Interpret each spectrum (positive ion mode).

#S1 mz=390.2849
86.0601 (21)(C4H8NO+) 104.0705 (100)(C4H10NO2+) 156.1383 (4)(C9H18NO+) 174.1488 (12)(C9H20NO2+) 204.1593 (8)(C10H22NO3+) 276.1802 (4)(C13H26NO5+) 390.2846 (15)(precursor)
Annotation: Ion formula probably C20H40NO6+. This ion alone may not settle the call. Eluted at 3.7 min.

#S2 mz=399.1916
70.0654 (100)(C4H8N+) 72.0810 (6)(C4H10N+) 115.0864 (16)(C5H11N2O+) 116.0705 (4)(C5H10NO2+) 147.0439 (6)(C9H7O2+) 148.0471 (6) 188.1069 (41)(C12H14NO+) 251.1386 (25)(C13H19N2O3+) 263.1393 (10)(C14H19N2O3+) 399.1934 (5)(precursor)
Annotation: Ion C22H27N2O5+, likely [M+H]+ of C22H26N2O5; structure open. Eluted at 3.7 min.

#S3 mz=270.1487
109.0284 (22)(C6H5O2+) 128.0708 (10)(C6H10NO2+) 130.0651 (10)(C9H8N+) 168.0807 (100)(C12H10N+) 182.0967 (18)(C13H12N+ loss of C4H8O2) 210.1279 (62)(C15H16N+ loss of C2H4O2) 224.1434 (43)(C16H18N+ loss of CH2O2) 252.1367 (15) 252.1596 (31) 270.1476 (69)(precursor)
Annotation: The ion is C17H20NO2+. Eluted at 3.7 min.

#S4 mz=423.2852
83.0605 (30)(C4H7N2+) 84.0445 (59)(C4H6NO+) 99.0805 (17)(C6H11O+) 101.0709 (23)(C4H9N2O+) 102.0549 (25)(C4H8NO2+) 129.0658 (96)(C5H9N2O2+) 130.0499 (100)(C5H8NO3+) 147.0763 (73)(C5H11N2O3+) 151.1119 (16) 277.2162 (57)(C18H29O2+)
Annotation: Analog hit: FA 18:2 amide of glutamine | [M+H]+ | delta +13.9793 | +O -H2. That gives C23H38N2O5 ([M+H]+). Suggests CH2 oxidized to a carbonyl. The link is tentative. Eluted at 3.8 min.

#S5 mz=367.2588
59.0495 (3)(C3H7O+) 84.0807 (1)(C5H10N+) 107.0852 (2)(C8H11+) 134.0963 (6)(C9H12N+) 197.1283 (3)(C10H17N2O2+) 276.1953 (1)(C17H26NO2+ loss of C3H9NO2) 331.2381 (2)(C20H31N2O2+ loss of 2 H2O) 349.2014 (4) 349.2487 (16)(C20H33N2O3+ loss of H2O) 367.2594 (100)(precursor)
Annotation: The ion is C20H35N2O4+. Eluted at 3.8 min.

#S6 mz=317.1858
118.0651 (5)(C8H8N+) 130.1226 (5)(C7H16NO+) 132.0807 (32)(C9H10N+) 140.1069 (4)(C8H14NO+) 144.0806 (9)(C10H10N+) 146.0600 (55)(C9H8NO+) 186.1124 (5)(C9H16NO3+) 188.0705 (100)(C11H10NO2+) 271.1807 (10)(C17H23N2O+ loss of CH2O2)
Annotation: Ion C18H25N2O3+, likely [M+H]+ of C18H24N2O3; structure open. Eluted at 3.8 min.

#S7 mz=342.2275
100.0392 (70)(C4H6NO2+) 105.0335 (59)(C7H5O+) 124.0757 (46)(C7H10NO+) 154.1225 (41)(C9H16NO+) 174.0913 (31)(C11H12NO+) 182.1175 (44)(C10H16NO2+) 284.2221 (46)(C16H30NO3+ loss of C2H2O2) 306.2070 (36)(C18H28NO3+ loss of 2 H2O) 324.2165 (34)(C18H30NO4+ loss of H2O) 342.2271 (100)(precursor)
Annotation: Ion C18H32NO5+, likely [M+H]+ of C18H31NO5; structure open. Eluted at 3.9 min.

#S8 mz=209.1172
67.0546 (29)(C5H7+) 79.0544 (50)(C6H7+) 81.0700 (43)(C6H9+) 93.0699 (84)(C7H9+) 95.0855 (90)(C7H11+) 107.0855 (66)(C8H11+) 121.1011 (26) 135.1167 (100)(C10H15+ loss of C2H2O3) 145.1011 (71)(C11H13+ loss of CH2O2 + H2O) 163.1117 (88)(C11H15O+ loss of CH2O2)
Annotation: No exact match. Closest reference: Dihydroactinidiolide, CC1(C)CCCC2(C)OC(=O)C=C12 ([M+H]+ 181.1223), shifted by +27.9949 (+CO). So [M+H]+ of C12H16O3. The scaffold is a hypothesis. Eluted at 3.9 min.

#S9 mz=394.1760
70.0654 (18)(C4H8N+) 105.0335 (88)(C7H5O+) 115.0864 (8)(C5H11N2O+) 130.0651 (39)(C9H8N+) 144.0443 (30)(C9H6NO+) 158.0600 (7)(C10H8NO+) 174.0913 (100)(C11H12NO+) 188.1068 (11)(C12H14NO+) 237.1233 (34)(C12H17N2O3+) 251.1390 (23)(C13H19N2O3+)
Annotation: Ion C22H24N3O4+, likely [M+H]+ of C22H23N3O4; structure open. Eluted at 4.0 min.
Ranked candidates for C22H23N3O4 [M+H]+: O=C(Cc1c[nH]c2ccccc12)NC(CCCNC(=O)c1ccccc1)C(=O)O (in silico) (0.12); O=C(Cc1c[nH]c2ccccc12)NCCCC(NC(=O)c1ccccc1)C(=O)O (in silico) (0.07); none of these (0.81)

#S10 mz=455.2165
145.0283 (21)(C9H5O2+) 177.0545 (100)(C10H9O3+) 279.1702 (29)(C15H23N2O3+)
Annotation: Ion C25H31N2O6+, likely [M+H]+ of C25H30N2O6; structure open. Likely class: Cinnamic acids and derivatives. Eluted at 4.0 min.
Ranked candidates for C25H30N2O6 [M+H]+: COc1cc(C=CC(=O)NCCCCCNC(=O)C=Cc2ccc(O)c(OC)c2)ccc1O (in silico) (0.21); none of these (0.79)

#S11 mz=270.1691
67.0545 (41)(C5H7+) 76.0395 (100)(C2H6NO2+) 81.0700 (65)(C6H9+) 93.0698 (47)(C7H9+) 107.0855 (21)(C8H11+) 133.1010 (20) 149.1324 (58)(C11H17+) 159.1168 (33) 177.1273 (20)(C12H17O+ loss of C2H7NO3) 195.1378 (34)(C12H19O2+ loss of C2H5NO2)
Annotation: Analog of FA 11:1 amide of glycine; mass difference +27.9949, +CO. So [M+H]+ of C14H23NO4. The link is tentative. Eluted at 4.0 min.

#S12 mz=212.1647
67.0546 (84)(C5H7+) 81.0700 (100)(C6H9+) 83.0856 (34)(C6H11+) 93.0700 (64)(C7H9+) 95.0856 (38)(C7H11+) 107.0855 (34)(C8H11+) 109.1014 (36)(C8H13+) 149.1325 (84)(C11H17+ loss of CH5NO2) 159.1165 (43)(C12H15+ loss of 2 H2O + NH3) 212.1643 (49)(precursor)
Annotation: Level 3: related to the [M+H-H2O]+ ion of Dodecanedioic acid, O=C(O)CCCCCCCCCCC(=O)O, with +HN -O (-0.9840 Da). That gives C12H22NO2+. Treat the relationship as a lead only. Eluted at 4.0 min.

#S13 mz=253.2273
151.1230 (29)(C9H15N2+) 235.2169 (100)(C15H27N2+ loss of H2O) 253.2274 (82)(precursor)
Annotation: Ion C15H29N2O+, likely [M+H]+ of C15H28N2O; structure open. Eluted at 4.0 min.

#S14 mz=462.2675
81.0700 (25)(C6H9+) 126.0219 (100)(C2H8NO3S+) 159.1168 (37)(C12H15+) 161.1325 (24)(C12H17+) 199.1480 (44)(C15H19+) 208.0636 (28)(C7H14NO4S+) 213.1636 (26)(C16H21+) 319.2419 (27)(C24H31+) 337.2523 (43)(C24H33O+) 462.2650 (42)(precursor)
Annotation: Ion formula probably C26H40NO4S+. Eluted at 4.0 min.

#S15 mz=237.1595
109.0760 (10)(C6H9N2+) 121.0759 (7)(C7H9N2+) 135.0914 (6)(C8H11N2+) 191.1543 (21)(C12H19N2+ loss of CH2O2) 219.1492 (100)(C13H19N2O+ loss of H2O) 237.1597 (42)(precursor)
Annotation: Ion C13H21N2O2+, likely [M+H]+ of C13H20N2O2; structure open. Eluted at 4.0 min.

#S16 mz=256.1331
91.0542 (28)(C7H7+ benzyl/tropylium) 105.0335 (100)(C7H5O+ benzoyl) 117.0698 (53)(C9H9+) 134.0963 (25)(C9H12N+) 238.1227 (12)(C16H16NO+ loss of H2O) 239.1065 (4)(C16H15O2+ loss of NH3) 256.1330 (13)(precursor)
Annotation: Neutral formula C16H17NO2 ([M+H]+); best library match N-Benzoyl-L-phenylalaninol, SMILES O=C(NC(CO)Cc1ccccc1)c1ccccc1. (Benzene and substituted derivatives). Eluted at 4.0 min.

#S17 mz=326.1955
60.0812 (4)(C3H10N+) 85.0285 (100)(C4H5O2+) 154.1224 (4)(C9H16NO+) 165.0911 (17)(C10H13O2+) 172.1333 (5)(C9H18NO2+) 183.1016 (71)(C10H15O3+) 267.1227 (27)(C14H19O5+ loss of C3H9N) 326.1958 (35)(precursor)
Annotation: [M+H]+ of CAR 10:3;O, C17H27NO5 (rule-based lipid annotation). Eluted at 4.0 min.

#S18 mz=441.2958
113.0708 (6)(C5H9N2O+) 129.0656 (8)(C5H9N2O2+) 130.0498 (8)(C5H8NO3+) 145.0283 (22)(C9H5O2+) 147.0762 (6)(C5H11N2O3+) 177.0545 (100)(C10H9O3+) 265.1544 (24)(C14H21N2O3+) 277.2161 (4)(C18H29O2+) 295.2265 (6)(C18H31O3+) 441.2939 (5)(precursor)
Annotation: The ion is C23H41N2O6+. This ion alone may not settle the call. Eluted at 4.1 min.

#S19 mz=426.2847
60.0812 (15)(C3H10N+) 67.0545 (12)(C5H7+) 85.0284 (25)(C4H5O2+) 91.0542 (24)(C7H7+) 93.0698 (14)(C7H9+) 105.0698 (18)(C8H9+) 107.0855 (17)(C8H11+) 133.1011 (58) 151.1117 (13)(C10H15O+) 426.2849 (100)(precursor)
Annotation: CAR 16:3;O2, C23H39NO6, [M+H]+; acylcarnitine by its class-specific fragments. Eluted at 4.1 min.

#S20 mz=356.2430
95.0854 (34)(C7H11+) 130.1226 (44)(C7H16NO+) 166.1224 (18)(C10H16NO+) 184.1331 (48)(C10H18NO2+) 202.1435 (22)(C10H20NO3+) 278.2116 (22)(C17H28NO2+ loss of C2H6O3) 296.2219 (100)(C17H30NO3+ loss of C2H4O2) 314.2327 (14)(C17H32NO4+ loss of C2H2O) 338.2320 (88)(C19H32NO4+ loss of H2O) 356.2430 (71)(precursor)
Annotation: The ion is C19H34NO5+. Eluted at 4.1 min.

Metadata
Source given for the study: environmental samples
Instrument: Q Exactive
Sample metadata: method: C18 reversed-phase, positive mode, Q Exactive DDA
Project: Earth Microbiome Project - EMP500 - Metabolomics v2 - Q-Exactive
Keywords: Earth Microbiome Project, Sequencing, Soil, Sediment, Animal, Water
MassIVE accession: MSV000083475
